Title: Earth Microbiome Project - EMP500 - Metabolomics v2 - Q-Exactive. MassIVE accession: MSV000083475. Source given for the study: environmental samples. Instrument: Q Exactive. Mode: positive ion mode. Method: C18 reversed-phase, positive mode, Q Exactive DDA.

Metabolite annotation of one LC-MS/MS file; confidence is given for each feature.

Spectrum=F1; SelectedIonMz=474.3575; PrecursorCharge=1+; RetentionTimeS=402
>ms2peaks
85.028; 100 C4H5O2+
474.357; 82 precursor
431.253; 46
60.081; 28 C3H10N+
67.054; 24 C5H7+
81.070; 23 C6H9+
95.085; 19 C7H11+
93.070; 19 C7H9+
79.054; 15 C6H7+
107.086; 13 C8H11+
176.992; 13
91.054; 12 C7H7+
121.101; 11 C9H13+
119.085; 10 C9H11+
133.101; 10 C10H13+
105.070; 8 C8H9+
144.102; 7 C7H14NO2+
109.101; 7 C8H13+
END
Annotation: Composition C29H48NO4+; not identified further. Likely class: Fatty Acyls.

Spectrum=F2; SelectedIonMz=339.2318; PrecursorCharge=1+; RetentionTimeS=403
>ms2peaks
339.231; 100 precursor
307.206; 29 C22H27O+
169.101; 20 C13H13+
265.194; 20 C20H25+
289.195; 19 C22H25+
183.117; 17 C14H15+
211.148; 17 C16H19+
197.133; 17 C15H17+
131.085; 16 C10H11+
81.070; 16 C6H9+
119.085; 15 C9H11+
93.070; 15 C7H9+
157.101; 15 C12H13+
143.086; 14 C11H11+
155.085; 14 C12H11+
91.054; 14 C7H7+
117.070; 14 C9H9+
145.101; 13 C11H13+
END
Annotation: Composition C23H31O2+; not identified further.

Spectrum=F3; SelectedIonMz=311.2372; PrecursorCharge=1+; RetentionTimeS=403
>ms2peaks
311.236; 100 precursor
293.227; 35 C22H29+
171.117; 24 C13H15+
199.148; 19 C15H19+
185.132; 19 C14H17+
213.164; 19 C16H21+
143.085; 17 C11H11+
157.101; 17 C12H13+
211.148; 16 C16H19+
129.070; 15 C10H9+
81.070; 13 C6H9+
223.148; 12 C17H19+
183.117; 12 C14H15+
95.086; 11 C7H11+
225.163; 11 C17H21+
117.070; 10 C9H9+
169.101; 9 C13H13+
131.085; 9 C10H11+
END
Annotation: Composition C22H31O+; not identified further.

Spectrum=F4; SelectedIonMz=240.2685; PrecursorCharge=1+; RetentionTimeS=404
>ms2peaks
240.268; 100 precursor
69.070; 16 C5H9+
83.086; 14 C6H11+
55.055; 10 C4H7+
97.101; 9 C7H13+
57.070; 6 C4H9+
71.086; 4 C5H11+
85.101; 2 C6H13+
111.117; 2 C8H15+
END
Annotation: Composition C16H34N+; not identified further.

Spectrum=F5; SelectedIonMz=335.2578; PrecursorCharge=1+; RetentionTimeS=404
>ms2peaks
335.258; 100 precursor
165.127; 67 C11H17O+
151.112; 37 C10H15O+
243.211; 26
317.247; 20 C21H33O2+
179.143; 18 C12H19O+
81.070; 13 C6H9+
109.065; 13 C7H9O+
95.086; 12 C7H11+
121.101; 11 C9H13+
119.085; 10 C9H11+
109.101; 10 C8H13+
93.070; 10 C7H9+
133.101; 9 C10H13+
107.085; 9 C8H11+
147.117; 9 C11H15+
161.132; 9 C12H17+
159.117; 9
END
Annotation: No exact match. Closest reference: FA 18:4 ([M+H]+ 277.2162), shifted by +58.0419 (+C3H6O). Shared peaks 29, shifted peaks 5. That gives C21H34O3 ([M+H]+). Treat the relationship as a lead only.

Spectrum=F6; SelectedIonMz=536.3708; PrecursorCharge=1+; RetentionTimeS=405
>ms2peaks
184.073; 100 C5H15NO4P+
104.107; 88 C5H14NO+
86.096; 22 C5H12N+
536.371; 8 precursor
125.000; 8 C2H6O4P+
60.081; 5 C3H10N+
518.360; 4 C27H53NO6P+
END
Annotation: LPC 19:1, C27H54NO7P, [M+H]+; lysophosphatidylcholine by its class-specific fragments.

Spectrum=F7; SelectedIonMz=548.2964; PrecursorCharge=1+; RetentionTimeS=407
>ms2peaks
184.073; 100
104.107; 91 C5H14NO+
461.263; 48 C21H43NaO7P+
341.305; 33 C21H41O3+
207.998; 28 C3H8NNaO6P+
86.096; 22 C5H12N+
120.966; 19
443.254; 18 C21H41NaO6P+
548.295; 17 precursor
125.000; 9
195.003; 9 C3H9NaO6P+
57.070; 7 C4H9+
71.086; 6 C5H11+
176.992; 6 C3H7NaO5P+
60.081; 6 C3H10N+
95.086; 6 C7H11+
85.101; 5 C6H13+
END
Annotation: Composition C24H48NNaO9P+; not identified further. Likely class: Glycerophospholipids.

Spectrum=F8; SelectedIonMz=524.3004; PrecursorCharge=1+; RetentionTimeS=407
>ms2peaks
184.073; 100 C9H12O4+•
104.107; 40 C5H14NO+
86.096; 17 C5H12N+
230.117; 16 C14H16NO2+
178.086; 16 C10H12NO2+
192.102; 11 C11H14NO2+
202.086; 9 C12H12NO2+
232.133; 7 C14H18NO2+
93.070; 7 C7H9+
125.000; 6
91.054; 5 C7H7+
79.054; 5 C6H7+
131.086; 5 C10H11+
248.128; 5 C14H18NO3+
105.070; 5 C8H9+
244.133; 4 C15H18NO2+
60.081; 4 C3H10N+
117.070; 4 C9H9+
END
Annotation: Precursor ion composition C31H42NO6+; no structure assigned.

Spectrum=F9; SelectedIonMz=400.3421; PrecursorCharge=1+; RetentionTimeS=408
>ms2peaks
85.028; 100 C4H5O2+
400.342; 36 precursor
60.081; 11 C3H10N+
341.269; 5 C20H37O4+
END
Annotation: Composition C23H46NO4+; not identified further. Likely class: Fatty Acyls.

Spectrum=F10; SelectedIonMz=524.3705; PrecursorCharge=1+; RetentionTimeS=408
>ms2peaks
184.073; 100 C5H15NO4P+
104.107; 43 C5H14NO+
86.096; 15 C5H12N+
125.000; 5 C2H6O4P+
524.371; 5 precursor
END
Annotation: [M+H]+ of LPC 18:0, C26H54NO7P (rule-based lipid annotation).

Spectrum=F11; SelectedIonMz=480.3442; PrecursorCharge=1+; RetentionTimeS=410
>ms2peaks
104.107; 100 C5H14NO+
62.060; 24 C2H8NO+
184.073; 22 C5H15NO4P+
86.096; 18 C5H12N+
480.346; 16 precursor
125.000; 10 C2H6O4P+
98.984; 7 H4O4P+
155.010; 6 C3H8O5P+
173.021; 6 C3H10O6P+
339.290; 5 C21H39O3+
81.070; 5 C6H9+
97.101; 5 C7H13+
83.086; 5 C6H11+
95.086; 4 C7H11+
60.081; 4 C3H10N+
181.027; 4 C5H10O5P+
88.040; 4 C3H6NO2+
END
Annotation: C24H51NO6P+; most likely C24H50NO6P as [M+H]+. No structure assigned. Likely class: Glycerophospholipids.

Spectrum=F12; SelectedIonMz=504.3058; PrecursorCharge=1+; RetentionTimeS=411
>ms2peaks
461.264; 100 C21H43NaO7P+
341.305; 38 C21H41O3+
443.253; 27 C21H41NaO6P+
120.966; 19
504.308; 17 precursor
195.003; 14 C3H9NaO6P+
176.992; 5 C3H7NaO5P+
57.070; 5
381.298; 5 C21H42NaO4+
145.998; 5 C2H6NNaO3P+
END
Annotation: [M+Na]+ of LPE 18:0, C23H48NO7P; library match, given at the level the spectrum supports. The spectrum gives chain length, not branching or attachment site. Class: lysophosphatidylethanolamine.

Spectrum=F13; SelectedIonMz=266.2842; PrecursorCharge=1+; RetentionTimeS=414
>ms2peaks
266.284; 100 precursor
95.085; 24 C7H11+
81.070; 20 C6H9+
69.070; 16 C5H9+
67.055; 16 C5H7+
83.086; 12 C6H11+
55.055; 11 C4H7+
109.101; 11 C8H13+
97.101; 9 C7H13+
56.050; 7 C3H6N+
196.120; 3
57.070; 3 C4H9+
123.117; 3 C9H15+
210.136; 3
111.117; 2 C8H15+
182.104; 2
71.086; 2 C5H11+
224.152; 2
END
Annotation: Composition C18H36N+; not identified further.

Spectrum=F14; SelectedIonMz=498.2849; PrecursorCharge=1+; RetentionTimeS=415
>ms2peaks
288.123; 100 C16H18NO4+
192.102; 63 C11H14NO2+
137.060; 51 C8H9O2+
79.054; 41 C6H7+
81.070; 39 C6H9+
178.086; 39 C10H12NO2+
93.070; 33 C7H9+
155.070; 33 C8H11O3+
87.044; 33 C4H7O2+
306.133; 29 C16H20NO5+
91.054; 28 C7H7+
313.273; 24
480.274; 22 C29H38NO5+
318.134; 20 C17H20NO5+
95.085; 20 C7H11+
164.071; 19 C9H10NO2+
368.222; 18 C23H30NO3+
350.211; 18 C23H28NO2+
END
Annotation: Tentative composition C29H40NO6+.

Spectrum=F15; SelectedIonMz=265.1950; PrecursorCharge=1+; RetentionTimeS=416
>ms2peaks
265.195; 100 precursor
195.117; 37 C15H15+
181.101; 27 C14H13+
209.133; 24 C16H17+
141.070; 16 C11H9+
223.148; 14 C17H19+
167.086; 12 C13H11+
95.086; 11 C7H11+
81.070; 10 C6H9+
197.132; 10 C15H17+
183.117; 10 C14H15+
169.101; 10 C13H13+
93.070; 9 C7H9+
135.117; 8 C10H15+
107.086; 8 C8H11+
121.101; 6 C9H13+
67.055; 6 C5H7+
69.070; 6 C5H9+
END
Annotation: Composition C20H25+; not identified further.

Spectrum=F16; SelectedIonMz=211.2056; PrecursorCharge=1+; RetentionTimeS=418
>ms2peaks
57.070; 100 C4H9+
71.086; 65 C5H11+
95.086; 52 C7H11+
81.070; 33 C6H9+
85.101; 29 C6H13+
67.055; 28 C5H7+
69.070; 21 C5H9+
109.101; 14 C8H13+
169.101; 11
55.055; 10 C4H7+
83.086; 9 C6H11+
97.101; 7 C7H13+
141.070; 6
155.085; 6
123.117; 4 C9H15+
129.070; 4
END
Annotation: Composition C14H27O+; not identified further. Likely class: Fatty Acyls.

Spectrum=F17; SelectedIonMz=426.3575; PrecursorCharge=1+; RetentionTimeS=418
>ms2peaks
85.028; 100 C4H5O2+
426.358; 36 precursor
60.081; 13 C3H10N+
END
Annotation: Composition C25H48NO4+; not identified further. Likely class: Fatty Acyls.

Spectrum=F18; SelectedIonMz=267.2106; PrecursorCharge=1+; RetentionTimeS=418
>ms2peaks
267.211; 100 precursor
183.117; 14 C14H15+
185.132; 13 C14H17+
211.148; 12 C16H19+
197.132; 11 C15H17+
157.101; 10 C12H13+
225.164; 10 C17H21+
169.101; 9 C13H13+
171.117; 9 C13H15+
131.085; 7 C10H11+
143.085; 7 C11H11+
199.148; 6 C15H19+
141.070; 6 C11H9+
133.101; 6 C10H13+
129.070; 5 C10H9+
95.085; 5 C7H11+
81.070; 5 C6H9+
159.117; 5 C12H15+
END
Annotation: Composition C20H27+; not identified further.

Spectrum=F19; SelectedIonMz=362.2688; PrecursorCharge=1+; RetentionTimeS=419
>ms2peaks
93.070; 100 C7H9+
131.085; 91 C10H11+
81.070; 79 C6H9+
95.086; 78 C7H11+
119.086; 73 C9H11+
133.101; 72 C10H13+
67.055; 71 C5H7+
91.054; 71 C7H7+
105.070; 67 C8H9+
145.101; 64 C11H13+
107.086; 60 C8H11+
79.054; 56 C6H7+
121.101; 55 C9H13+
87.044; 50 C4H7O2+
159.117; 48 C12H15+
135.117; 44 C10H15+
215.180; 43 C16H23+
147.117; 43 C11H15+
END
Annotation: Composition C22H36NO3+; not identified further.

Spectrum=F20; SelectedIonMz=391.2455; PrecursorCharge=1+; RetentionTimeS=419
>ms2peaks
391.245; 100 precursor
373.235; 67 C21H34NaO4+
359.220; 24 C20H32NaO4+
149.023; 11 C8H5O3+
348.289; 6
71.086; 6 C5H11+
67.055; 5 C5H7+
237.147; 5 C12H22NaO3+
95.086; 5 C7H11+
69.070; 5 C5H9+
93.070; 4 C7H9+
105.070; 4 C8H9+
79.054; 4 C6H7+
195.136; 4 C10H20NaO2+
57.070; 3 C4H9+
85.101; 3 C6H13+
57.016; 3
END
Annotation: C21H36NaO5+; most likely C21H36O5 as [M+Na]+. No structure assigned. Likely class: Fatty Acyls.
Candidates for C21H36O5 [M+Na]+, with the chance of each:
CCCCC(O)CC=CC1C(O)CC(=O)C1CCCCCCC(=O)OC (0.10)
Carboprost, CCCCCC(C)(O)C=CC1C(O)CC(O)C1CC=CCCCC(=O)O (0.09)
CCCC(C)(O)CC=CC1C(O)CC(=O)C1CCCCCCC(=O)OC (0.04)
CCCCC(C)(O)CC=CC1C(O)CC(=O)C1CCCCCC(=O)OC (0.03)
CCCCCC(O)C=CC1C(O)CC(=O)C1CCCCCCC(=O)OC (0.03)
none of these (0.71)
